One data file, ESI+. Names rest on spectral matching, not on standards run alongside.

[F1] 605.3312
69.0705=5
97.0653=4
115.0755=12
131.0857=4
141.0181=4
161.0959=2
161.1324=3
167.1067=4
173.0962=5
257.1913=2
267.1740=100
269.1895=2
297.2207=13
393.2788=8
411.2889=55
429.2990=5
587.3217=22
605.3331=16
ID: Ion C33H49O10+, likely [M+H]+ of C33H48O10; structure open. Class: Steroids and steroid derivatives. (p = 0.82). Retention time: 6.5 min.
Peak formulas, by exact mass: 605.3331 = C33H49O10+ (precursor) | 587.3217 = C33H47O9+ | 429.2990 = C27H41O4+ | 411.2889 = C27H39O3+ | 393.2788 = C27H37O2+ | 297.2207 = C21H29O+ | 267.1740 = C19H23O+ | 173.0962 = C12H13O+ | 167.1067 = C10H15O2+ | 141.0181 = C6H5O4+ | 131.0857 = C10H11+ | 115.0755 = C6H11O2+ | 69.0705 = C5H9+

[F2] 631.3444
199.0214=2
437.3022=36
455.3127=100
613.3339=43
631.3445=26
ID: Ion C33H52NaO10+, likely [M+Na]+ of C33H52O10; structure open. (p = 0.96). Retention time: 6.5 min.
Peak formulas, by exact mass: 631.3445 = C33H52NaO10+ (precursor) | 613.3339 = C33H50NaO9+ | 455.3127 = C27H44NaO4+ | 437.3022 = C27H42NaO3+

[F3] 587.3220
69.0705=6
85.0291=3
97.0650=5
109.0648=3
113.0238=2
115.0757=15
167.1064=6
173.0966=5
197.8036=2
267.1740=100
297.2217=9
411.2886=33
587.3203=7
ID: The ion is C33H47O9+. Class: Steroids and steroid derivatives. (p = 0.95). Retention time: 6.5 min.
Peak formulas, by exact mass: 587.3203 = C33H47O9+ (precursor) | 411.2886 = C27H39O3+ | 297.2217 = C21H29O+ | 267.1740 = C19H23O+ | 173.0966 = C12H13O+ | 167.1064 = C10H15O2+ | 115.0757 = C6H11O2+ | 97.0650 = C6H9O+ | 69.0705 = C5H9+

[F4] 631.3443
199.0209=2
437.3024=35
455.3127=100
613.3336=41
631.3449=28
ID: Ion C33H52NaO10+, likely [M+Na]+ of C33H52O10; structure open. (p = 0.96). Retention time: 6.6 min.
Peak formulas, by exact mass: 631.3449 = C33H52NaO10+ (precursor) | 613.3336 = C33H50NaO9+ | 455.3127 = C27H44NaO4+ | 437.3024 = C27H42NaO3+

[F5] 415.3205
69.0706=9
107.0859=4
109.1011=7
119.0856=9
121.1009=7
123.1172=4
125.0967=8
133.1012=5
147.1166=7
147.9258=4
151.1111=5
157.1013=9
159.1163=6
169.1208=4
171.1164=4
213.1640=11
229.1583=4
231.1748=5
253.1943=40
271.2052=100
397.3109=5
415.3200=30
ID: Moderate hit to diosgenin, CC1CCC2(OC1)OC1CC3C4CC=C5CC(O)CCC5(C)C4CCC3(C)C1C2C; C27H42O3 as [M+H]+. The formula is firmer than the structure. (Lipids and lipid-like molecules / Prenol lipids). Retention time: 6.6 min.
Peak formulas, by exact mass: 415.3200 = C27H43O3+ (precursor) | 271.2052 = C19H27O+ | 253.1943 = C19H25+ | 213.1640 = C16H21+ | 171.1164 = C13H15+ | 159.1163 = C12H15+ | 157.1013 = C12H13+ | 151.1111 = C10H15O+ | 147.1166 = C11H15+ | 133.1012 = C10H13+ | 125.0967 = C8H13O+ | 123.1172 = C9H15+ | 121.1009 = C9H13+ | 119.0856 = C9H11+ | 109.1011 = C8H13+ | 107.0859 = C8H11+

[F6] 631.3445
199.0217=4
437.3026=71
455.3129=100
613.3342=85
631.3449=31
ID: Ion C33H52NaO10+, likely [M+Na]+ of C33H52O10; structure open. (p = 0.96). Retention time: 6.6 min.
Peak formulas, by exact mass: 631.3449 = C33H52NaO10+ (precursor) | 613.3342 = C33H50NaO9+ | 455.3129 = C27H44NaO4+ | 437.3026 = C27H42NaO3+

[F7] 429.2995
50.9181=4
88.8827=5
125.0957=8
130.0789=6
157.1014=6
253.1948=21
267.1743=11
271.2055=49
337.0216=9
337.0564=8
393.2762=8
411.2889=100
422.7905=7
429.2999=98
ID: The ion is C27H41O4+. Class: Steroids and steroid derivatives. (p = 1.00). Retention time: 6.6 min.
Peak formulas, by exact mass: 429.2999 = C27H41O4+ (precursor) | 411.2889 = C27H39O3+ | 271.2055 = C19H27O+ | 267.1743 = C19H23O+ | 253.1948 = C19H25+ | 157.1014 = C12H13+ | 125.0957 = C8H13O+

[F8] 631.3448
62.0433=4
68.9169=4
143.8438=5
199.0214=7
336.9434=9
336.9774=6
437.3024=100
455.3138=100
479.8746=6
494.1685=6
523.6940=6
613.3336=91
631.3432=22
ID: Ion C33H52NaO10+, likely [M+Na]+ of C33H52O10; structure open. (p = 0.95). Retention time: 6.6 min.
Peak formulas, by exact mass: 631.3432 = C33H52NaO10+ (precursor) | 613.3336 = C33H50NaO9+ | 455.3138 = C27H44NaO4+ | 437.3024 = C27H42NaO3+ | 199.0214 = C6H8NaO6+

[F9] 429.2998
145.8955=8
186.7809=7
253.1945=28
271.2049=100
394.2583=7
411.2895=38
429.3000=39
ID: The ion is C27H41O4+. Class: Steroids and steroid derivatives. (p = 1.00). Retention time: 6.6 min.
Peak formulas, by exact mass: 429.3000 = C27H41O4+ (precursor) | 411.2895 = C27H39O3+ | 271.2049 = C19H27O+ | 253.1945 = C19H25+

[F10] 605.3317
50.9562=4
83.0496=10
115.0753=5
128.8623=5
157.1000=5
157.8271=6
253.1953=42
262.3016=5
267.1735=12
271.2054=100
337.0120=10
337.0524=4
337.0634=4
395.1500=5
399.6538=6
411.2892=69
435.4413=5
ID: The ion is C33H49O10+. (p = 0.90). Retention time: 6.6 min.
Peak formulas, by exact mass: 411.2892 = C27H39O3+ | 271.2054 = C19H27O+ | 267.1735 = C19H23O+ | 253.1953 = C19H25+ | 115.0753 = C6H11O2+ | 83.0496 = C5H7O+

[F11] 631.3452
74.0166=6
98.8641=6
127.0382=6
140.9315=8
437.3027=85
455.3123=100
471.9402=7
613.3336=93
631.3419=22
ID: Ion C33H52NaO10+, likely [M+Na]+ of C33H52O10; structure open. (p = 0.96). Retention time: 6.6 min.
Peak formulas, by exact mass: 631.3419 = C33H52NaO10+ (precursor) | 613.3336 = C33H50NaO9+ | 455.3123 = C27H44NaO4+ | 437.3027 = C27H42NaO3+ | 127.0382 = C6H7O3+

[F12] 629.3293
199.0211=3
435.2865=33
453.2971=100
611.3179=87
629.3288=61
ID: Ion C33H50NaO10+, likely [M+Na]+ of C33H50O10; structure open. (p = 0.98). Retention time: 6.6 min.
Peak formulas, by exact mass: 629.3288 = C33H50NaO10+ (precursor) | 611.3179 = C33H48NaO9+ | 453.2971 = C27H42NaO4+ | 435.2865 = C27H40NaO3+

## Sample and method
Source: Campyloneurum phyllitidis
Mass spectrometer: Orbitrap Fusion
Setting: botanical garden, adult live plants
Material: stem
Dataset: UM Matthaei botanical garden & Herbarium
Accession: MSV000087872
